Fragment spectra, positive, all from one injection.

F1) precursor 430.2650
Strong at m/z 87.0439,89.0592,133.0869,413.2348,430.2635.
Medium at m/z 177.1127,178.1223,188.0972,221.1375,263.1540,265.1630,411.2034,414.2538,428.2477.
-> C18H40NO10+; most likely C18H36O10 as [M+NH4]+. No structure assigned. (p = 0.93). It comes off at 180 s.
Peak assignments: 87.0439 C4H7O2+; 89.0592 C4H9O2+; 178.1223 C11H16NO+; 265.1630 C12H25O6+; 413.2348 C18H37O10+ (loss of NH3); 430.2635 C18H40NO10+ precursor
Possible structures for C18H36O10 [M+NH4]+ (probability): CC(=O)OCCOCCOCCOCCOCCOCCOCCOCCO (in silico) (20%); not listed (80%)

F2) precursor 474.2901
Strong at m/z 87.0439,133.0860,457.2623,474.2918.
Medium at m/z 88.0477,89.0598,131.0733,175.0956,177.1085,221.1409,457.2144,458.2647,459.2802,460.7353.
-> C20H44NO11+; most likely C20H40O11 as [M+NH4]+. No structure assigned. (p = 0.96). It comes off at 185 s.
Peak assignments: 87.0439 C4H7O2+; 89.0598 C4H9O2+; 175.0956 C8H15O4+; 457.2623 C20H41O11+ (loss of NH3); 474.2918 C20H44NO11+ precursor
Possible structures for C20H40O11 [M+NH4]+ (probability): CC(=O)OCCOCCOCCOCCOCCOCCOCCOCCOCCO (in silico) (20%); not listed (80%)

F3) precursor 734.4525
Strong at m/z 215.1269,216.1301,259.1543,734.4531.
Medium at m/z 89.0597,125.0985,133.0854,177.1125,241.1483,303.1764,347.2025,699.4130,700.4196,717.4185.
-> C33H68NO16+; most likely C33H64O16 as [M+NH4]+. No structure assigned. (p = 0.92). It comes off at 244 s.
Peak assignments: 89.0597 C4H9O2+; 215.1269 C11H19O4+; 259.1543 C13H23O5+; 699.4130 C33H63O15+ (loss of H2O + NH3); 734.4531 C33H68NO16+ precursor
Possible structures for C33H64O16 [M+NH4]+ (probability): O=C(O)CCCCCCCC(=O)OCCOCCOCCOCCOCCOCCOCCOCCOCCOCCOCCOCCO (in silico) (19%); not listed (81%)

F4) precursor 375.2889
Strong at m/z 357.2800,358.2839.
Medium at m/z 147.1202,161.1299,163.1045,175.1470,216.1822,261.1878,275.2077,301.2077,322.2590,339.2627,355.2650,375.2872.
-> The ion is C24H39O3+. Likely class: Steroids and steroid derivatives. (p = 1.00). It comes off at 324 s.
Peak assignments: 175.1470 C13H19+; 357.2800 C24H37O2+ (loss of H2O); 375.2872 C24H39O3+ precursor

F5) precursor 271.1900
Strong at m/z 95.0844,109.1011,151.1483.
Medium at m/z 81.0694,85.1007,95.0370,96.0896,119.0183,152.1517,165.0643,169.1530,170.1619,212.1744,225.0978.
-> C15H27O4+; most likely C15H26O4 as [M+H]+. No structure assigned. (p = 0.90). It comes off at 336 s.
Peak assignments: 81.0694 C6H9+; 85.1007 C6H13+; 95.0844 C7H11+; 109.1011 C8H13+; 151.1483 C11H19+
Possible structures for C15H26O4 [M+H]+ (probability): [(Z)-2-acetyloxyundec-5-enyl] acetate, CCCCCC=CCCC(COC(C)=O)OC(C)=O (8%); CC(=O)OCCC1C(C)(C)CCCC1(C)OC(C)=O (4%); CCCCCC=CCC(CCOC(C)=O)OC(C)=O (in silico) (3%); not listed (85%)

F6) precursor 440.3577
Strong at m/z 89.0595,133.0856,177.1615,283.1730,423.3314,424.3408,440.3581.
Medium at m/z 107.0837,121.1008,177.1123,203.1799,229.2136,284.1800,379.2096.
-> C22H50NO7+; most likely C22H46O7 as [M+NH4]+. No structure assigned. (p = 0.96). It comes off at 357 s.
Peak assignments: 89.0595 C4H9O2+; 121.1008 C9H13+; 203.1799 C15H23+; 283.1730 C12H27O7+; 423.3314 C22H47O7+ (loss of NH3); 440.3581 C22H50NO7+ precursor
Possible structures for C22H46O7 [M+NH4]+ (probability): CCCCCCCCCCOCCOCCOCCOCCOCCOCCO (48%); CC(C)CCCCCCCOCCOCCOCCOCCOCCOCCO (5%); CCCCCC(CCC)COCCOCCOCCOCCOCCOCCO (5%); not listed (42%)

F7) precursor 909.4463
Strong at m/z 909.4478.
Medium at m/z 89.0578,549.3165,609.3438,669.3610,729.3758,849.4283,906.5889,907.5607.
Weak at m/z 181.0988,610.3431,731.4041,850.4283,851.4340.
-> The ion is C44H70NaO18+. (p = 0.94). It comes off at 393 s.
Peak assignments: 549.3165 C32H46NaO6+; 610.3431 C34H51NaO8+•; 669.3610 C36H54NaO10+; 849.4283 C44H65O16+ (loss of H5NaO2); 851.4340 C42H68NaO16+ (loss of C2H2O2); 909.4478 C44H70NaO18+ precursor

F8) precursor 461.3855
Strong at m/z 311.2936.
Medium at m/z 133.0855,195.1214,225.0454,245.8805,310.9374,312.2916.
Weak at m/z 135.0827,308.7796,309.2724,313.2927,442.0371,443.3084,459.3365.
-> C26H53O6+; most likely C26H52O6 as [M+H]+. No structure assigned. (p = 0.96). It comes off at 488 s.
Peak assignments: 195.1214 C8H19O5+; 311.2936 C20H39O2+
Possible structures for C26H52O6 [M+H]+ (probability): 2-[2-[2-(2-hydroxyethoxy)ethoxy]ethoxy]ethyl octadecanoate, CCCCCCCCCCCCCCCCCC(=O)OCCOCCOCCOCCO (49%); not listed (51%)

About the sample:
Organism or sample type: Homo sapiens
Instrument: maXis impact HD
Extract: 90% ethanol-water
Material: stool (fecal swab)
Method: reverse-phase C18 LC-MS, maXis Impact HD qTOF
Project: American Gut Phase 1 - Metabolomics
